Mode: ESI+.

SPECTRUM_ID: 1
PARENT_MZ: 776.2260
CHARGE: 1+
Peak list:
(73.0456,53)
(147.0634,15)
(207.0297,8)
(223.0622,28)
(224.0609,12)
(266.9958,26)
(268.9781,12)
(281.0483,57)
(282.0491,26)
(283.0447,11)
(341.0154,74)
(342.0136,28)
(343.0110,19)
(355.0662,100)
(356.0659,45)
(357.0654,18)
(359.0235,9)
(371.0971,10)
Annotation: Unknown. RT 36.3 min.

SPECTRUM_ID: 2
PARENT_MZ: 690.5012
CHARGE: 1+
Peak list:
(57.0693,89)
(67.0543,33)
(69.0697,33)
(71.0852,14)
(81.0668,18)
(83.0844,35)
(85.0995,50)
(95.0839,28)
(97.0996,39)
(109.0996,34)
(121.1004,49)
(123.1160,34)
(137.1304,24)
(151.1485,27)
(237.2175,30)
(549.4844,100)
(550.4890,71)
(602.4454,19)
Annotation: Fragments are those of a phosphatidylethanolamine. Mass fits PE 32:1, C37H72NO8P, as [M+H]+. RT 36.4 min.
Peaks:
  m/z 602.4454 C33H65NO6P+
  m/z 550.4890 C31H69NO4P+
  m/z 549.4844 C35H65O4+
  m/z 137.1304 C10H17+
  m/z 123.1160 C9H15+
  m/z 121.1004 C9H13+
  m/z 109.0996 C8H13+
  m/z 97.0996 C7H13+
  m/z 95.0839 C7H11+
  m/z 85.0995 C6H13+
  m/z 83.0844 C6H11+
  m/z 71.0852 C5H11+
  m/z 69.0697 C5H9+
  m/z 67.0543 C5H7+
  m/z 57.0693 C4H9+

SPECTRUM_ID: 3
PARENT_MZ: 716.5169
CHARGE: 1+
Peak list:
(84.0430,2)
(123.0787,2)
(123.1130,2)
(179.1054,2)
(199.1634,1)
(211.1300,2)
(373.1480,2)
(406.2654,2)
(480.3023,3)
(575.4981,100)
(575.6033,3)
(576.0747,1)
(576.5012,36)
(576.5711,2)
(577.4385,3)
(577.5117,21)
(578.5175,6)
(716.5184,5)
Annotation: phosphatidylethanolamine; PE 34:2; C39H74NO8P; [M+H]+. RT 36.4 min.
Peaks:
  m/z 716.5184 C39H75NO8P+ (precursor)
  m/z 577.5117 C37H69O4+
  m/z 575.4981 C37H67O4+

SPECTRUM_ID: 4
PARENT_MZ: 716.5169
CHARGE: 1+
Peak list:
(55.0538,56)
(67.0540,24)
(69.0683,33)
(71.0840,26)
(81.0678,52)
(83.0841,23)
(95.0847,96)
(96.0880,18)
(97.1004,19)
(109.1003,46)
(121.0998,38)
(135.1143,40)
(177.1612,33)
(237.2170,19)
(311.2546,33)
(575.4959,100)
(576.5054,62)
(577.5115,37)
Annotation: [M+H]+ of PE 34:2, C39H74NO8P (rule-based lipid annotation). RT 36.4 min.
Peaks:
  m/z 577.5115 C37H69O4+
  m/z 576.5054 C33H71NO4P+
  m/z 575.4959 C37H67O4+
  m/z 311.2546 C19H35O3+
  m/z 177.1612 C13H21+
  m/z 121.0998 C9H13+
  m/z 109.1003 C8H13+
  m/z 97.1004 C7H13+
  m/z 95.0847 C7H11+
  m/z 83.0841 C6H11+
  m/z 71.0840 C5H11+
  m/z 69.0683 C5H9+
  m/z 67.0540 C5H7+
  m/z 55.0538 C4H7+

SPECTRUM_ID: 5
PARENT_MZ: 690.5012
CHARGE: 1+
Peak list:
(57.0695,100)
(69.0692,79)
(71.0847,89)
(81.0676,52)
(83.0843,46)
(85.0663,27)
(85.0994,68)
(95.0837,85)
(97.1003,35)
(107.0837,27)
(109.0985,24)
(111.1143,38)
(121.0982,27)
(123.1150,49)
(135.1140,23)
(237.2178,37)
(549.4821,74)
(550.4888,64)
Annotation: Lipid: PE 32:1 (C37H72NO8P, [M+H]+). RT 36.5 min.
Peaks:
  m/z 550.4888 C31H69NO4P+
  m/z 549.4821 C35H65O4+
  m/z 237.2178 C16H29O+
  m/z 123.1150 C9H15+
  m/z 107.0837 C8H11+
  m/z 97.1003 C7H13+
  m/z 95.0837 C7H11+
  m/z 85.0994 C6H13+
  m/z 83.0843 C6H11+
  m/z 71.0847 C5H11+
  m/z 69.0692 C5H9+
  m/z 57.0695 C4H9+

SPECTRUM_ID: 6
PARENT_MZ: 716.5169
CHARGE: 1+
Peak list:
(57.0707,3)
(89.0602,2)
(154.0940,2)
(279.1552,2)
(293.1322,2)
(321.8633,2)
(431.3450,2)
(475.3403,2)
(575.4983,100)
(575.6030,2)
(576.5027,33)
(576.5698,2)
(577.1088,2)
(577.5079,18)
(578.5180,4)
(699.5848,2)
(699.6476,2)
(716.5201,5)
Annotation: Level 3: PE 34:2 | C39H74NO8P | [M+H]+. RT 36.5 min.
Peaks:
  m/z 716.5201 C39H75NO8P+ (precursor)
  m/z 575.4983 C37H67O4+

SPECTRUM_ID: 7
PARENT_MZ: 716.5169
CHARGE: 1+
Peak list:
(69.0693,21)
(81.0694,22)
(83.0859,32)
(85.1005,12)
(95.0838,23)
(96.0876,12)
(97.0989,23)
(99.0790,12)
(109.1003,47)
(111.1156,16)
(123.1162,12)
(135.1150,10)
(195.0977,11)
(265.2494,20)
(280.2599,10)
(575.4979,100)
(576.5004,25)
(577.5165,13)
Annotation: PE 34:2, C39H74NO8P, [M+H]+; phosphatidylethanolamine by its class-specific fragments. Only the total of carbons and double bonds is known. RT 36.6 min.
Peaks:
  m/z 577.5165 C37H69O4+
  m/z 575.4979 C37H67O4+
  m/z 280.2599 C18H34NO+
  m/z 265.2494 C18H33O+
  m/z 135.1150 C10H15+
  m/z 123.1162 C9H15+
  m/z 111.1156 C8H15+
  m/z 109.1003 C8H13+
  m/z 99.0790 C6H11O+
  m/z 95.0838 C7H11+
  m/z 85.1005 C6H13+
  m/z 81.0694 C6H9+
  m/z 69.0693 C5H9+

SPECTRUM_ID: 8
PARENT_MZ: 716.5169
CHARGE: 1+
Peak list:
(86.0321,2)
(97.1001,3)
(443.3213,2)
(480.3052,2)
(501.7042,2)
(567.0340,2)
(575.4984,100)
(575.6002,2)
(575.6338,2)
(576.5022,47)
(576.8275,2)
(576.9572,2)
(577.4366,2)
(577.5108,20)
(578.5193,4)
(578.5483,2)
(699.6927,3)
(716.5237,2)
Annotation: PE 34:2, C39H74NO8P, [M+H]+; phosphatidylethanolamine by its class-specific fragments. RT 36.7 min.
Peaks:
  m/z 716.5237 C39H75NO8P+ (precursor)
  m/z 577.5108 C37H69O4+
  m/z 575.4984 C37H67O4+

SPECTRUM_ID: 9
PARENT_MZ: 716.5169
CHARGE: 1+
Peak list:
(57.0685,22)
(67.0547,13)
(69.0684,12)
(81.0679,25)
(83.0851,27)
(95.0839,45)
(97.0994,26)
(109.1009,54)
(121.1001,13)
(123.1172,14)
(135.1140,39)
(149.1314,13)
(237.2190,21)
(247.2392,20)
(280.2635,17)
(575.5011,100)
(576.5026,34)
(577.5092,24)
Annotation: Fragments are those of a phosphatidylethanolamine. Mass fits PE 34:2, C39H74NO8P, as [M+H]+. RT 36.7 min.
Peaks:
  m/z 575.5011 C37H67O4+
  m/z 247.2392 C18H31+
  m/z 237.2190 C16H29O+
  m/z 149.1314 C11H17+
  m/z 121.1001 C9H13+
  m/z 109.1009 C8H13+
  m/z 97.0994 C7H13+
  m/z 95.0839 C7H11+
  m/z 83.0851 C6H11+
  m/z 69.0684 C5H9+
  m/z 67.0547 C5H7+
  m/z 57.0685 C4H9+

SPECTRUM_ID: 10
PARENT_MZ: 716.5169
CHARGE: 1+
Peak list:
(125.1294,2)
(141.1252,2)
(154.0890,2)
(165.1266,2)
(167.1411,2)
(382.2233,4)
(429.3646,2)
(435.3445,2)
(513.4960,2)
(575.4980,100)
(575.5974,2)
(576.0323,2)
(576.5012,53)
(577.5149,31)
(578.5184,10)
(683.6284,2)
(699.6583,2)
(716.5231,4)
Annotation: phosphatidylethanolamine; PE 34:2; C39H74NO8P; [M+H]+. RT 36.7 min.
Peaks:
  m/z 716.5231 C39H75NO8P+ (precursor)
  m/z 577.5149 C37H69O4+
  m/z 575.4980 C37H67O4+

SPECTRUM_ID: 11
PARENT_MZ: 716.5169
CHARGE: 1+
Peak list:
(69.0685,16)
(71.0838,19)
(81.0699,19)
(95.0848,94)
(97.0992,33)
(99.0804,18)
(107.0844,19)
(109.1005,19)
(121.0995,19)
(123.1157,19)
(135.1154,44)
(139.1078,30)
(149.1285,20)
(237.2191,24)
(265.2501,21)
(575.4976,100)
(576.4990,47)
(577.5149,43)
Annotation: Fragments are those of a phosphatidylethanolamine. Mass fits PE 34:2, C39H74NO8P, as [M+H]+. Sum composition; the individual chains are not resolved. RT 36.7 min.
Peaks:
  m/z 577.5149 C37H69O4+
  m/z 575.4976 C37H67O4+
  m/z 265.2501 C18H33O+
  m/z 237.2191 C16H29O+
  m/z 135.1154 C10H15+
  m/z 123.1157 C9H15+
  m/z 121.0995 C9H13+
  m/z 109.1005 C8H13+
  m/z 107.0844 C8H11+
  m/z 99.0804 C6H11O+
  m/z 95.0848 C7H11+
  m/z 81.0699 C6H9+
  m/z 69.0685 C5H9+

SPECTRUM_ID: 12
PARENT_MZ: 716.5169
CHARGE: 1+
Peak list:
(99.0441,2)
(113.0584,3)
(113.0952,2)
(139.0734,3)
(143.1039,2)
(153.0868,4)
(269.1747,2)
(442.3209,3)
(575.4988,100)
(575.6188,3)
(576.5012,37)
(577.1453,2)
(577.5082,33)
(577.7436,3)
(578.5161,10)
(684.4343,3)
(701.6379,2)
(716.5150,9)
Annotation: phosphatidylethanolamine; PE 34:2; C39H74NO8P; [M+H]+. Sum composition; the individual chains are not resolved. RT 36.8 min.
Peaks:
  m/z 716.5150 C39H75NO8P+ (precursor)
  m/z 575.4988 C37H67O4+

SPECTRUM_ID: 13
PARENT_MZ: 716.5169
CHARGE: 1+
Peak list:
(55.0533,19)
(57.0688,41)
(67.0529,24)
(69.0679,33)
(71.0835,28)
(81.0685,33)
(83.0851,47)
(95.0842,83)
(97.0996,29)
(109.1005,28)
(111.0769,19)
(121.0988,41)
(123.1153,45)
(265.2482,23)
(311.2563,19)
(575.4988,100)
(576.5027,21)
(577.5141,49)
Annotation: Fragments are those of a phosphatidylethanolamine. Mass fits PE 34:2, C39H74NO8P, as [M+H]+. RT 36.8 min.
Peaks:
  m/z 577.5141 C37H69O4+
  m/z 575.4988 C37H67O4+
  m/z 311.2563 C19H35O3+
  m/z 123.1153 C9H15+
  m/z 109.1005 C8H13+
  m/z 97.0996 C7H13+
  m/z 95.0842 C7H11+
  m/z 83.0851 C6H11+
  m/z 81.0685 C6H9+
  m/z 67.0529 C5H7+
  m/z 57.0688 C4H9+
  m/z 55.0533 C4H7+

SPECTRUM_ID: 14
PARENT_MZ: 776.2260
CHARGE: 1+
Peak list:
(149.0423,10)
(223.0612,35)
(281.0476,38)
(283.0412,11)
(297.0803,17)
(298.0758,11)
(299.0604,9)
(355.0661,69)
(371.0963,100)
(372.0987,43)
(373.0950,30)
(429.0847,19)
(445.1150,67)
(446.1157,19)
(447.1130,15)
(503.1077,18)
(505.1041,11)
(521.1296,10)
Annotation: Unknown. RT 36.9 min.

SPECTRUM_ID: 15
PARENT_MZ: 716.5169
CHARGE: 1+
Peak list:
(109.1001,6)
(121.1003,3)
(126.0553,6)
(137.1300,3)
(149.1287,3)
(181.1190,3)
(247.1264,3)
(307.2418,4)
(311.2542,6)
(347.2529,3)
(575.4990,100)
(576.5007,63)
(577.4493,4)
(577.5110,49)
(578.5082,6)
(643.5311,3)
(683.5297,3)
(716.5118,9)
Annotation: Fragments are those of a phosphatidylethanolamine. Mass fits PE 34:2, C39H74NO8P, as [M+H]+. RT 37.0 min.
Peaks:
  m/z 716.5118 C39H75NO8P+ (precursor)
  m/z 578.5082 C36H68NO4+
  m/z 577.5110 C37H69O4+
  m/z 575.4990 C37H67O4+
  m/z 311.2542 C19H35O3+
  m/z 109.1001 C8H13+

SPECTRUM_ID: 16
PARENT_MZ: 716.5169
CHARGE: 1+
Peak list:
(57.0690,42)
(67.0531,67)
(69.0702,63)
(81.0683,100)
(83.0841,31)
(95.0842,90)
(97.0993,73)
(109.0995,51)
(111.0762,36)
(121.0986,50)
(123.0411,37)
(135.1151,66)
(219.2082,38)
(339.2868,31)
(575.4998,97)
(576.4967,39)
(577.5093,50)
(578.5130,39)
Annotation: Level 3: PE 34:2 | C39H74NO8P | [M+H]+. RT 37.0 min.
Peaks:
  m/z 576.4967 C36H66NO4+
  m/z 575.4998 C37H67O4+
  m/z 339.2868 C21H39O3+
  m/z 219.2082 C16H27+
  m/z 135.1151 C10H15+
  m/z 109.0995 C8H13+
  m/z 97.0993 C7H13+
  m/z 95.0842 C7H11+
  m/z 83.0841 C6H11+
  m/z 81.0683 C6H9+
  m/z 69.0702 C5H9+
  m/z 67.0531 C5H7+
  m/z 57.0690 C4H9+

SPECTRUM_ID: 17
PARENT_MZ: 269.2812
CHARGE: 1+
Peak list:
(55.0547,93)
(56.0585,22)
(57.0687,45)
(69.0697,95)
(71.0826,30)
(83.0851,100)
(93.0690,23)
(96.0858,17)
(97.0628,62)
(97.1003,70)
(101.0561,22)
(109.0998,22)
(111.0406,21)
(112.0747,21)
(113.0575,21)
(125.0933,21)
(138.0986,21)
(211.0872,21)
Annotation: Composition C18H37O+; not identified further. Confidence 0.98. RT 37.2 min.
Peaks:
  m/z 109.0998 C8H13+
  m/z 97.1003 C7H13+
  m/z 83.0851 C6H11+
  m/z 69.0697 C5H9+
  m/z 57.0687 C4H9+
  m/z 55.0547 C4H7+

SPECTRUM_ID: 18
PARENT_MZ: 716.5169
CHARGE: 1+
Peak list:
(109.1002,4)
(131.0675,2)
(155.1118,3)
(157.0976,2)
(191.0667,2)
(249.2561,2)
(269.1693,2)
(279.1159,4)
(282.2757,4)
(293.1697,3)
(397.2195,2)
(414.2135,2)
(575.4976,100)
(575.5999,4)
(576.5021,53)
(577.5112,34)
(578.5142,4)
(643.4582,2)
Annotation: Level 3: PE 34:2 | C39H74NO8P | [M+H]+. Only the total of carbons and double bonds is known. RT 37.2 min.
Peaks:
  m/z 577.5112 C37H69O4+
  m/z 575.4976 C37H67O4+
  m/z 109.1002 C8H13+

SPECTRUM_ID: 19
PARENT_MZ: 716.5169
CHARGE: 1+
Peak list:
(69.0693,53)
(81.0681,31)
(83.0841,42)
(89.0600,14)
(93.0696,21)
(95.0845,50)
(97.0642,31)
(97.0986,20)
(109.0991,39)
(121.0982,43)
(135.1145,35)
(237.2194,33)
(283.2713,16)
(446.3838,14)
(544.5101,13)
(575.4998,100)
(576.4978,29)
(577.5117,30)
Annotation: Level 3: PE 34:2 | C39H74NO8P | [M+H]+. RT 37.2 min.
Peaks:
  m/z 577.5117 C37H69O4+
  m/z 575.4998 C37H67O4+
  m/z 237.2194 C16H29O+
  m/z 97.0642 C6H9O+
  m/z 95.0845 C7H11+
  m/z 93.0696 C7H9+
  m/z 83.0841 C6H11+
  m/z 69.0693 C5H9+

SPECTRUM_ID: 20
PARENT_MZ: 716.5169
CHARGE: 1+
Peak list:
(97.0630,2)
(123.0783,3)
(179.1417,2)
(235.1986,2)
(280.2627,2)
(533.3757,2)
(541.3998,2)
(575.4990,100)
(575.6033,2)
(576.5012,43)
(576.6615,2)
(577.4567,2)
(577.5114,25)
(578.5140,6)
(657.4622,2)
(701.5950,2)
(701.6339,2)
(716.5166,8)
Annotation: [M+H]+ of PE 34:2, C39H74NO8P (rule-based lipid annotation). RT 37.3 min.
Peaks:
  m/z 716.5166 C39H75NO8P+ (precursor)
  m/z 577.5114 C37H69O4+
  m/z 575.4990 C37H67O4+

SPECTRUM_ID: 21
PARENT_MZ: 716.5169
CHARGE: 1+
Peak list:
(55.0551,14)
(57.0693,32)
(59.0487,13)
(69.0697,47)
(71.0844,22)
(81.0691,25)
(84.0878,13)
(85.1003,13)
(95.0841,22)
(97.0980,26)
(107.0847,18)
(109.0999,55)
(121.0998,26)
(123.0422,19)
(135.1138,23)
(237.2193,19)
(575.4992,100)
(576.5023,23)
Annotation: Level 3: PE 34:2 | C39H74NO8P | [M+H]+. RT 37.3 min.
Peaks:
  m/z 575.4992 C37H67O4+
  m/z 237.2193 C16H29O+
  m/z 123.0422 C7H7O2+
  m/z 121.0998 C9H13+
  m/z 109.0999 C8H13+
  m/z 107.0847 C8H11+
  m/z 95.0841 C7H11+
  m/z 85.1003 C6H13+
  m/z 81.0691 C6H9+
  m/z 71.0844 C5H11+
  m/z 69.0697 C5H9+
  m/z 59.0487 C3H7O+
  m/z 57.0693 C4H9+

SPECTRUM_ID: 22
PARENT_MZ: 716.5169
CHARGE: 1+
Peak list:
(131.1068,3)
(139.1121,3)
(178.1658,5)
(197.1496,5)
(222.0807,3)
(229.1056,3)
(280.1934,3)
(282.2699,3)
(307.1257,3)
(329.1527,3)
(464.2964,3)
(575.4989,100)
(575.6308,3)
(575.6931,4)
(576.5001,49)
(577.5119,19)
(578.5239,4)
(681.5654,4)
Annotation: PE 34:2, C39H74NO8P, [M+H]+; phosphatidylethanolamine by its class-specific fragments. Only the total of carbons and double bonds is known. RT 37.4 min.
Peaks:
  m/z 577.5119 C37H69O4+
  m/z 575.4989 C37H67O4+

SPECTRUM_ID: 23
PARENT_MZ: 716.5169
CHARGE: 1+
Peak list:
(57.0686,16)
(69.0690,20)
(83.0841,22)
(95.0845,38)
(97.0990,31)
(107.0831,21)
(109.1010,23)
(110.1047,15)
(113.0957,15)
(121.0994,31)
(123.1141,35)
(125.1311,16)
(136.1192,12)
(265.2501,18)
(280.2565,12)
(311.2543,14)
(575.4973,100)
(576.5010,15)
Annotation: PE 34:2, C39H74NO8P, [M+H]+; phosphatidylethanolamine by its class-specific fragments. RT 37.4 min.
Peaks:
  m/z 575.4973 C37H67O4+
  m/z 311.2543 C19H35O3+
  m/z 265.2501 C18H33O+
  m/z 125.1311 C9H17+
  m/z 121.0994 C9H13+
  m/z 113.0957 C7H13O+
  m/z 109.1010 C8H13+
  m/z 95.0845 C7H11+
  m/z 83.0841 C6H11+
  m/z 69.0690 C5H9+
  m/z 57.0686 C4H9+

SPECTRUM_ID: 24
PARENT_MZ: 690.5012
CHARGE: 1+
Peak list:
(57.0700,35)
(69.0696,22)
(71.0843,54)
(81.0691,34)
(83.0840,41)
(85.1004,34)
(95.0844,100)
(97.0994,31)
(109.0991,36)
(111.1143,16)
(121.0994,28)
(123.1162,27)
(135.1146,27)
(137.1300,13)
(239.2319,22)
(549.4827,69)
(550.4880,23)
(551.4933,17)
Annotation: Lipid: PE 32:1 (C37H72NO8P, [M+H]+). RT 37.5 min.
Peaks:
  m/z 549.4827 C35H65O4+
  m/z 123.1162 C9H15+
  m/z 121.0994 C9H13+
  m/z 97.0994 C7H13+
  m/z 95.0844 C7H11+
  m/z 85.1004 C6H13+
  m/z 83.0840 C6H11+
  m/z 81.0691 C6H9+
  m/z 71.0843 C5H11+
  m/z 69.0696 C5H9+
  m/z 57.0700 C4H9+

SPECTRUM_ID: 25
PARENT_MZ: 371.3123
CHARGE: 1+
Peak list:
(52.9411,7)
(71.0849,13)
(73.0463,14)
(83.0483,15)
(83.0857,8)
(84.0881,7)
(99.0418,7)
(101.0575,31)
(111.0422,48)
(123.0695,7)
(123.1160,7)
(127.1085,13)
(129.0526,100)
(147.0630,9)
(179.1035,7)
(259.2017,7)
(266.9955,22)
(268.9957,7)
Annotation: Composition C22H43O4+; not identified further. Confidence 0.99. RT 37.5 min.
Peaks:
  m/z 147.0630 C6H11O4+
  m/z 129.0526 C6H9O3+
  m/z 123.1160 C9H15+
  m/z 111.0422 C6H7O2+
  m/z 83.0857 C6H11+
  m/z 83.0483 C5H7O+
  m/z 71.0849 C5H11+

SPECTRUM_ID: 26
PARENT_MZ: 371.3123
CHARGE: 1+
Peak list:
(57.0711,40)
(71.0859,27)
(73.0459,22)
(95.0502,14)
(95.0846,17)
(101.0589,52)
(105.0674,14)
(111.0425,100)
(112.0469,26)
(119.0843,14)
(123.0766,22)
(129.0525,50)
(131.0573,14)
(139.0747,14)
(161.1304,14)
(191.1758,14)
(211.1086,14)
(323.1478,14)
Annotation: Composition C22H43O4+; not identified further. Confidence 0.98. RT 37.6 min.
Peaks:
  m/z 161.1304 C12H17+
  m/z 139.0747 C8H11O2+
  m/z 129.0525 C6H9O3+
  m/z 119.0843 C9H11+
  m/z 111.0425 C6H7O2+
  m/z 101.0589 C5H9O2+
  m/z 95.0846 C7H11+
  m/z 71.0859 C5H11+

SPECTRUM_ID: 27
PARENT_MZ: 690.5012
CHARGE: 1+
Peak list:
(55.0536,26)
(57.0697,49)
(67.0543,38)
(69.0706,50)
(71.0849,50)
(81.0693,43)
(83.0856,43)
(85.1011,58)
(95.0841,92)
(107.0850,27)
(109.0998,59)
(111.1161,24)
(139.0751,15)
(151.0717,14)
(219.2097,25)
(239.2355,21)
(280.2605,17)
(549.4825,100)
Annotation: phosphatidylethanolamine; PE 32:1; C37H72NO8P; [M+H]+. RT 37.7 min.
Peaks:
  m/z 549.4825 C35H65O4+
  m/z 280.2605 C18H34NO+
  m/z 239.2355 C16H31O+
  m/z 219.2097 C16H27+
  m/z 139.0751 C8H11O2+
  m/z 111.1161 C8H15+
  m/z 109.0998 C8H13+
  m/z 107.0850 C8H11+
  m/z 95.0841 C7H11+
  m/z 85.1011 C6H13+
  m/z 83.0856 C6H11+
  m/z 81.0693 C6H9+
  m/z 71.0849 C5H11+
  m/z 67.0543 C5H7+
  m/z 57.0697 C4H9+
  m/z 55.0536 C4H7+

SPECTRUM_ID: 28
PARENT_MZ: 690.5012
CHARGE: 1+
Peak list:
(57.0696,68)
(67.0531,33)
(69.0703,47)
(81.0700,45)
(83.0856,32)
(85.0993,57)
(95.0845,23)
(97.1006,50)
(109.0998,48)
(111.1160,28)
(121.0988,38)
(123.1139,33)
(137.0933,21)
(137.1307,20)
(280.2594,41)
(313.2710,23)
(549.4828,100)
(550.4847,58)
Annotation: Level 3: PE 32:1 | C37H72NO8P | [M+H]+. RT 37.7 min.
Peaks:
  m/z 549.4828 C35H65O4+
  m/z 313.2710 C19H37O3+
  m/z 280.2594 C18H34NO+
  m/z 137.1307 C10H17+
  m/z 111.1160 C8H15+
  m/z 109.0998 C8H13+
  m/z 97.1006 C7H13+
  m/z 95.0845 C7H11+
  m/z 83.0856 C6H11+
  m/z 81.0700 C6H9+
  m/z 69.0703 C5H9+
  m/z 67.0531 C5H7+
  m/z 57.0696 C4H9+

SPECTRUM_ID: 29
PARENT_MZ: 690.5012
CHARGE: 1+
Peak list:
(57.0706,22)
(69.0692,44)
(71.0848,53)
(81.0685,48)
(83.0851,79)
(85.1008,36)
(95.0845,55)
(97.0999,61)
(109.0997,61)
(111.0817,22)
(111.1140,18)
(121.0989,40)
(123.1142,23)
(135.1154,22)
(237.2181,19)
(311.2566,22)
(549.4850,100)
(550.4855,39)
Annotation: PE 32:1, C37H72NO8P, [M+H]+; phosphatidylethanolamine by its class-specific fragments. Sum composition; the individual chains are not resolved. RT 37.8 min.
Peaks:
  m/z 549.4850 C35H65O4+
  m/z 311.2566 C19H35O3+
  m/z 237.2181 C16H29O+
  m/z 135.1154 C10H15+
  m/z 109.0997 C8H13+
  m/z 97.0999 C7H13+
  m/z 95.0845 C7H11+
  m/z 85.1008 C6H13+
  m/z 83.0851 C6H11+
  m/z 81.0685 C6H9+
  m/z 71.0848 C5H11+
  m/z 69.0692 C5H9+

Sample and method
Instrument: 6520 Quadrupole Time-of-Flight LC/MS
Run type: blank
Dataset: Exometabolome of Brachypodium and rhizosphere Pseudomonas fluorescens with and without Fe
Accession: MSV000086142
